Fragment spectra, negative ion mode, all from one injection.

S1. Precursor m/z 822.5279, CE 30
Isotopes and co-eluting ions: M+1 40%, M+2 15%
strong (>30%): 239.2015 [C15H27O2-] 253.2182 [C16H29O2-] 265.2185 275.2026 287.2023 [C19H27O2-] 301.2178 [C20H29O2-] 748.4948
medium (5-30%): 97.0091 201.7888 243.2137 281.2497 485.2301 [C24H38O8P-]
Result: phosphatidylcholine; PC 35:6; C43H74NO8P; [M+CH3COO]-. tR 412 s.

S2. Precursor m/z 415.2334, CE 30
strong (>30%): 59.0137 [C2H3O2-]
medium (5-30%): 51.0144 87.0089 [C3H3O3-] 135.1245 143.0717 [C7H11O3-] 167.1806 [C12H23-] 249.7159
Result: Composition C21H35O8-; not identified further. Confidence 0.98. tR 412 s.

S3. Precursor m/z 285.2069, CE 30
strong (>30%): 59.0139 [C2H3O2-] 87.0086 [C3H3O3-] 285.2061 [C16H29O4- precursor]
medium (5-30%): 77.0124 223.2031
Result: Composition C16H29O4-; not identified further. Confidence 0.99. tR 412 s.

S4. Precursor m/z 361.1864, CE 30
strong (>30%): 59.0139 [C2H3O2-]
medium (5-30%): 73.0295 [C3H5O2-] 97.0658 [C6H9O-] 242.1523 303.9074
Result: Composition C17H29O8-; not identified further. Confidence 0.98. tR 412 s.

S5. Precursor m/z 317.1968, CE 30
strong (>30%): 59.0138 [C2H3O2-] 87.0089 [C3H3O3-] 99.0455 [C5H7O2-] 317.1972 [C16H29O6- precursor]
medium (5-30%): 57.0346 [C3H5O-] 113.0606 [C6H9O2-] 121.1531 143.0715 [C7H11O3-] 257.1008 257.1398 [C13H21O5- (C3H8O lost)] 299.1867 [C16H27O5- (H2O lost)]
Result: Composition C16H29O6-; not identified further. Confidence 0.98. tR 412 s.

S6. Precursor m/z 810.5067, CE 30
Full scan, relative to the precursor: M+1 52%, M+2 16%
strong (>30%): 301.2172 [C20H29O2-]
medium (5-30%): 168.0430 [C4H11NO4P-] 224.0693 [C7H15NO5P-] 249.1858 [C16H25O2-] 251.2015 [C16H27O2-] 253.2172 [C16H29O2-] 257.2273 [C19H29-] 275.2014 [C18H27O2-] 277.2173 [C18H29O2-] 279.2328 [C18H31O2-] 302.2207 526.2941 [C27H45NO7P-] 736.4925
weak (<5%): 203.1803 [C15H23-]
Result: C47H73NO8P-; most likely C47H74NO8P as [M-H]-. No structure assigned. Likely class: Glycerophospholipids. Confidence 0.99. tR 413 s.
Chance of each structure for C47H74NO8P [M-H]-: CCC=CCC=CCC=CCC=CCC=CCCCC(=O)OCC(COP(=O)(O)OCCN(C)C)OC(=O)CCCC=CCC=CCC=CCC=CCC=CCC, p=0.30 | none of these, p=0.70

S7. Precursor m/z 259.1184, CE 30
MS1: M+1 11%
strong (>30%): 59.0137 [C2H3O2-] 87.0087 [C3H3O3-] 259.1192 [C12H19O6- precursor]
medium (5-30%): 70.0252 70.9847 99.0453 [C5H7O2-] 111.0821 [C7H11O-]
Result: Composition C12H19O6-; not identified further. Confidence 1.00. tR 413 s.

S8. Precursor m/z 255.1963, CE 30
strong (>30%): 255.1969 [C15H27O3- precursor]
medium (5-30%): 211.1329 [C12H19O3- (C3H8 lost)]
weak (<5%): 87.0086 [C3H3O3-]
Result: Composition C15H27O3-; not identified further. Confidence 0.98. tR 413 s.

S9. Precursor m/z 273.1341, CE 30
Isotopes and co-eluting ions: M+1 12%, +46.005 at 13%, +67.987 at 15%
strong (>30%): 59.0138 [C2H3O2-] 87.0088 [C3H3O3-] 213.0763 [C10H13O5- (C3H8O lost)] 273.1352 [C13H21O6- precursor]
medium (5-30%): 65.9666 97.0659 [C6H9O-] 166.8818
Result: Composition C13H21O6-; not identified further. Confidence 1.00. tR 413 s.

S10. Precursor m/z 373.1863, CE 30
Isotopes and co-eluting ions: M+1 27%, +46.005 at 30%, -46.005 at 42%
strong (>30%): 59.0139 [C2H3O2-]
medium (5-30%): 57.0343 [C3H5O-] 87.0083 [C3H3O3-] 143.0716 [C7H11O3-] 216.8276
Result: Composition C18H29O8-; not identified further. Confidence 0.97. tR 413 s.

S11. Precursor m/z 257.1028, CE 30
strong (>30%): 57.0345 [C3H5O-] 67.0685 87.0090 [C3H3O3-] 123.9630 139.0766 [C8H11O2-] 153.0922 [C9H13O2-] 155.0716 [C8H11O3-] 195.1023 [C11H15O3- (CH2O3 lost)] 257.1047 [C12H17O6- precursor]
Result: Composition C12H17O6-; not identified further. Confidence 0.99. tR 413 s.

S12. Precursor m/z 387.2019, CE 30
strong (>30%): 59.0138 [C2H3O2-] 387.2050 [C19H31O8- precursor]
medium (5-30%): 87.0090 [C3H3O3-] 363.8982
Result: Composition C19H31O8-; not identified further. Confidence 0.99. tR 413 s.

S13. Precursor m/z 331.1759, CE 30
strong (>30%): 59.0138 [C2H3O2-]
medium (5-30%): 77.0148 87.0090 [C3H3O3-] 99.0453 [C5H7O2-] 105.8778 271.1194 [C13H19O6- (C3H8O lost)] 331.1793 [C16H27O7- precursor]
Result: Composition C16H27O7-; not identified further. Confidence 0.98. tR 413 s.

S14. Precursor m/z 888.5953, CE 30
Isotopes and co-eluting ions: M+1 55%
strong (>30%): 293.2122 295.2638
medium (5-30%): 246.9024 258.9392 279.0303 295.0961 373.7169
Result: No annotation. tR 414 s.

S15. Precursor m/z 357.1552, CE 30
strong (>30%): 59.0139 [C2H3O2-] 87.0088 [C3H3O3-] 113.0606 [C6H9O2-] 143.0711 [C7H11O3-]
medium (5-30%): 259.0604 [C14H11O5- (C3H14O3 lost)]
Result: Composition C17H25O8-; not identified further. Confidence 0.95. tR 414 s.

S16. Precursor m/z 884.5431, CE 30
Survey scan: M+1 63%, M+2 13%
strong (>30%): 301.2173 [C20H29O2-]
medium (5-30%): 168.0430 [C4H11NO4P-] 257.2274 [C19H29-] 302.2207 526.2939 [C27H45NO7P-] 810.5081 [C47H73NO8P- (C3H6O2 lost)]
weak (<5%): 224.0695 [C7H15NO5P-]
Result: PC 20:5_20:5, C48H76NO8P, [M+CH3COO]-; phosphatidylcholine by its class-specific fragments. Chain lengths come from the fragments; sn-positions and double-bond positions are open. tR 414 s.

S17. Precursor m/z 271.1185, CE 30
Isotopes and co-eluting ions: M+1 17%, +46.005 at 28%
strong (>30%): 59.0138 [C2H3O2-] 87.0087 [C3H3O3-] 99.0458 [C5H7O2-] 227.1304 271.1186 [C13H19O6- precursor]
medium (5-30%): 73.0293 [C3H5O2-]
Result: Composition C13H19O6-; not identified further. Confidence 0.99. tR 414 s.

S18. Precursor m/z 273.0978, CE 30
strong (>30%): 59.0137 [C2H3O2-] 87.0089 [C3H3O3-] 213.0778 273.0985 [C12H17O7- precursor]
medium (5-30%): 57.0344 [C3H5O-] 89.8645 111.0812 [C7H11O-] 169.0874 [C9H13O3-]
Result: Composition C12H17O7-; not identified further. Confidence 0.99. tR 414 s.

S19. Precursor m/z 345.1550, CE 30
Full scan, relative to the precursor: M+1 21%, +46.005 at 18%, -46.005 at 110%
strong (>30%): 59.0137 [C2H3O2-]
medium (5-30%): 57.0343 [C3H5O-] 87.0089 [C3H3O3-] 87.9982 113.0612 [C6H9O2-] 192.0229 213.2115 345.1553 [C16H25O8- precursor]
Result: Composition C16H25O8-; not identified further. Confidence 0.97. tR 414 s.

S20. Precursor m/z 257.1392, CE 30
strong (>30%): 87.0085 [C3H3O3-] 153.0914 [C9H13O2-] 213.1137 [C11H17O4- (C2H4O lost)] 257.1405 [C13H21O5- precursor]
medium (5-30%): 57.0345 [C3H5O-] 59.0141 [C2H3O2-] 73.0294 [C3H5O2-] 81.1085 106.9357 139.0774 [C8H11O2-] 210.0269
Result: Composition C13H21O5-; not identified further. Confidence 0.98. tR 414 s.

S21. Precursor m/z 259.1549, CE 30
strong (>30%): 59.0138 [C2H3O2-] 87.0087 [C3H3O3-] 259.1559 [C13H23O5- precursor]
medium (5-30%): 57.0346 [C3H5O-] 73.0296 [C3H5O2-] 99.0452 [C5H7O2-] 111.0819 [C7H11O-] 143.0723 [C7H11O3-] 193.1947 207.0229 215.0943
Result: Composition C13H23O5-; not identified further. Confidence 1.00. tR 414 s.

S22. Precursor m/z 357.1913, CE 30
strong (>30%): 59.0139 [C2H3O2-] 87.0089 [C3H3O3-] 113.0611 [C6H9O2-] 297.2421
Result: Composition C18H29O7-; not identified further. Confidence 0.99. tR 414 s.

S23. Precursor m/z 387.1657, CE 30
strong (>30%): 59.0138 [C2H3O2-] 113.0610 [C6H9O2-]
medium (5-30%): 50.0596 120.1600 143.0718 [C7H11O3-] 154.1687 305.8426
Result: Composition C18H27O9-; not identified further. Confidence 0.98. tR 415 s.

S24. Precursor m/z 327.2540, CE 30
strong (>30%): 59.0140 [C2H3O2-] 327.2556 [C19H35O4- precursor]
medium (5-30%): 198.1368 200.7845
Result: Composition C19H35O4-; not identified further. Confidence 0.90. tR 415 s.

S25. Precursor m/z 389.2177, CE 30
strong (>30%): 59.0138 [C2H3O2-]
medium (5-30%): 50.9724 82.9022 87.0089 [C3H3O3-] 113.0600 [C6H9O2-] 252.9165
Result: Composition C19H33O8-; not identified further. Confidence 0.95. tR 415 s.

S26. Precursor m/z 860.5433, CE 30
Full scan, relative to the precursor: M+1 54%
strong (>30%): 277.2173 [C18H29O2-] 301.2173 [C20H29O2-]
medium (5-30%): 168.0431 [C4H11NO4P-] 224.0693 [C7H15NO5P-] 257.2274 [C19H29-] 302.2205 502.2940 [C25H45NO7P-] 786.5082 [C45H73NO8P- (C3H6O2 lost)]
weak (<5%): 278.2208
Result: Level 3: PC 18:3_20:5 | C46H76NO8P | [M+CH3COO]-. tR 416 s.

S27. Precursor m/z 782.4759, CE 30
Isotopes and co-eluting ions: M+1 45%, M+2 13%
strong (>30%): 301.2174 [C20H29O2-]
medium (5-30%): 140.0122 [C2H7NO4P-] 196.0382 [C5H11NO5P-] 257.2276 [C19H29-] 302.2219 498.2647
Result: Head-group and chain ions give phosphatidylethanolamine: PE 20:5_20:5, C45H70NO8P, [M-H]-. tR 416 s.

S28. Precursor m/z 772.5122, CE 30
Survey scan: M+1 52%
strong (>30%): 249.1859 [C16H25O2-]
medium (5-30%): 128.0266 153.9987 [C2H4NO7-] 168.0428 [C4H11NO4P-] 241.2175 [C15H29O2-] 251.2010 [C16H27O2-] 279.2325 [C18H31O2-] 283.2683 553.5469 582.0773 698.4787
Result: Level 3: PC 15:0_16:3 | C39H72NO8P | [M+CH3COO]-. tR 416 s.

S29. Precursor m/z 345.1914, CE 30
strong (>30%): 59.0138 [C2H3O2-] 113.0611 [C6H9O2-]
medium (5-30%): 58.9762 87.0083 [C3H3O3-] 97.0666 [C6H9O-]
Result: Composition C17H29O7-; not identified further. Confidence 0.97. tR 416 s.

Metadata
Source: Caenorhabditis elegans
Instrument: Thermo Orbitrap ID-X Tribrid
Material: whole worms (day 1 adults)
Genotype: wild type
Time: day 1 adult
Medium: NGM plates with OP50, 51 mM NaCl
Method: negative mode lipidomics, C18
Sample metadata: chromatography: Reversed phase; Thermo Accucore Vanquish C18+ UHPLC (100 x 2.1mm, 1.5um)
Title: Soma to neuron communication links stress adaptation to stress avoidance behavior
